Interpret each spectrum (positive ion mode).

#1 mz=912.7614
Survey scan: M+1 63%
261.221 130 C18H29O+
317.245 49
337.277 83
523.450 65 C36H59O2+
595.478 55
597.488 521 C39H65O4+
598.489 240
599.501 323 C39H67O4+
600.503 120
601.511 46
877.725 999 C57H97O6+ loss of H2O + NH3
878.728 775 C56H96NO6+ loss of CH6O
879.733 258
912.768 68 precursor
Interpretation: Ion formula C57H102NO7+; adduct and structure open. Retention time: 396 s. Collision energy 20.

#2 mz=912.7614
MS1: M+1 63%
261.221 118 C18H29O+
317.245 46
337.270 54
595.469 44 C39H63O4+
597.486 449 C39H65O4+
598.490 206
599.499 264
600.509 81
877.724 999 C57H97O6+ loss of H2O + NH3
878.727 656 C56H96NO6+ loss of CH6O
879.730 207
Interpretation: Ion formula C57H102NO7+; adduct and structure open. Likely class: Glycerolipids. Retention time: 397 s. Collision energy 20.

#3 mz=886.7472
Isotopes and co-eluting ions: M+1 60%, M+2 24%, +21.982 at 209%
231.222 89
261.225 107
571.474 289 C37H63O4+
572.479 135
573.484 298
574.491 106
595.461 211 C35H63O7+
595.492 76 C36H67O6+
597.489 167 C39H65O4+
599.504 138 C39H67O4+
851.712 999 C55H95O6+ loss of H2O + NH3
852.709 635 C54H94NO6+ loss of CH6O
853.705 87
853.743 71
Interpretation: Ion formula C55H100NO7+; adduct and structure open. Likely class: Glycerolipids. Retention time: 397 s. Collision energy 20.

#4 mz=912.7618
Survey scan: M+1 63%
243.213 51
261.220 116 C18H29O+
317.247 43 C21H33O2+
337.272 110 C21H37O3+
523.453 53 C36H59O2+
541.462 51 C36H61O3+
597.485 428 C39H65O4+
598.490 187
599.500 258 C39H67O4+
600.503 108
877.725 999 C57H97O6+ loss of H2O + NH3
878.729 712 C56H96NO6+ loss of CH6O
879.732 244
912.764 57 precursor
Interpretation: Ion formula C57H102NO7+; adduct and structure open. Likely class: Glycerolipids. Retention time: 398 s. Collision energy 20.

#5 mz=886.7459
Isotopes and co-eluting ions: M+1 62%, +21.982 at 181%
259.209 92
261.222 108 C18H29O+
571.471 280 C37H63O4+
572.483 102 C37H64O4+•
573.488 239 C37H65O4+
574.484 71 C36H64NO4+
575.482 67
575.508 119
595.465 134
596.481 81
599.500 157 C39H67O4+
851.711 999 C55H95O6+ loss of H2O + NH3
852.710 641 C54H94NO6+ loss of CH6O
853.716 206
Interpretation: Ion formula C55H100NO7+; adduct and structure open. Likely class: Glycerolipids. Retention time: 398 s. Collision energy 20.

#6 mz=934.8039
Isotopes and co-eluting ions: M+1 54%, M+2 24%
339.283 120
599.520 117
601.516 863 C39H69O4+
602.519 324
602.543 143
603.522 387
605.545 175
617.494 353
617.515 937 C39H69O5+
618.518 466
619.533 999 C39H71O5+
620.534 456
881.762 243 C57H101O6+ loss of 2 H2O + NH3
882.738 132
Interpretation: Ion formula C57H108NO8+; adduct and structure open. Likely class: Glycerolipids. Retention time: 399 s. Collision energy 20.

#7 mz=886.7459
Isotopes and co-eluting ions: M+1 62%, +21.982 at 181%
259.207 218 C18H27O+
261.216 76
337.267 136
571.469 176 C37H63O4+
571.490 80 C34H67O6+
573.487 300 C37H65O4+
575.503 200 C37H67O4+
595.456 99 C35H63O7+
595.481 189 C35H65NO6+•
596.479 101 C39H64O4+•
599.508 191
851.708 999 C55H95O6+ loss of H2O + NH3
852.706 849 C54H94NO6+ loss of CH6O
853.713 177
Interpretation: Ion formula C55H100NO7+; adduct and structure open. Retention time: 399 s. Collision energy 20.

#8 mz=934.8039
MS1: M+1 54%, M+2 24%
337.272 134
601.518 887 C39H69O4+
602.529 331 C39H70O4+•
603.527 265
615.488 164
617.511 999 C39H69O5+
618.467 167
618.511 593 C38H68NO5+
619.516 371 C35H71O8+
619.539 285
620.528 265 C38H70NO5+
881.748 274
882.764 161 C57H102O6+•
901.792 185
Interpretation: Ion formula C57H108NO8+; adduct and structure open. Likely class: Glycerolipids. Retention time: 400 s. Collision energy 20.

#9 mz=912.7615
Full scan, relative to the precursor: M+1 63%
243.212 51 C18H27+
261.222 127 C18H29O+
317.246 52 C21H33O2+
337.275 77 C21H37O3+
523.451 53 C36H59O2+
595.468 56
597.487 414 C39H65O4+
598.489 196
599.501 263 C39H67O4+
600.505 80
877.725 999 C57H97O6+ loss of H2O + NH3
878.729 682
879.734 261
Interpretation: Ion formula C57H102NO7+; adduct and structure open. Likely class: Glycerolipids. Retention time: 400 s. Collision energy 20.

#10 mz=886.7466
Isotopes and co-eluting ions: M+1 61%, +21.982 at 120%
241.194 100 C18H25+
259.196 156
315.233 92 C21H31O2+
571.473 179 C37H63O4+
572.456 128
573.494 250
575.504 212 C37H67O4+
576.500 182 C36H66NO4+
595.475 343
596.480 69
599.504 154 C39H67O4+
851.712 999 C55H95O6+ loss of H2O + NH3
852.712 793 C54H94NO6+ loss of CH6O
853.722 340
Interpretation: Ion formula C55H100NO7+; adduct and structure open. Likely class: Glycerolipids. Retention time: 401 s. Collision energy 20.

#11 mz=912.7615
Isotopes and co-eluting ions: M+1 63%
243.210 57 C18H27+
259.205 43 C18H27O+
261.221 111 C18H29O+
317.245 45
337.273 75 C21H37O3+
595.470 60 C39H63O4+
597.485 398 C39H65O4+
598.490 177
599.500 231 C39H67O4+
600.505 78
877.726 999 C57H97O6+ loss of H2O + NH3
878.729 671
879.730 254
Interpretation: Ion formula C57H102NO7+; adduct and structure open. Likely class: Glycerolipids. Retention time: 401 s. Collision energy 20.

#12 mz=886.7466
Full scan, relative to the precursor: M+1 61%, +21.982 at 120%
259.204 264
261.224 112
571.466 122
571.490 77 C34H67O6+
573.489 282 C37H65O4+
575.502 300 C37H67O4+
590.478 86 C36H64NO5+
595.472 236
596.484 148
599.502 121 C39H67O4+
851.707 999 C55H95O6+ loss of H2O + NH3
852.714 439
853.724 305
854.726 75
Interpretation: Likely formula C55H96O7 ([M+NH4]+, ion C55H100NO7+). Likely class: Glycerolipids. Retention time: 401 s. Collision energy 20.

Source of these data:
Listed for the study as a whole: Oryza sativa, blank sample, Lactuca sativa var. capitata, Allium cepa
MS platform: Waters Xevo G2 Q-Tof
Run details: organism: Glycine max; cultivar: Enrei; tissue: seed
Dataset: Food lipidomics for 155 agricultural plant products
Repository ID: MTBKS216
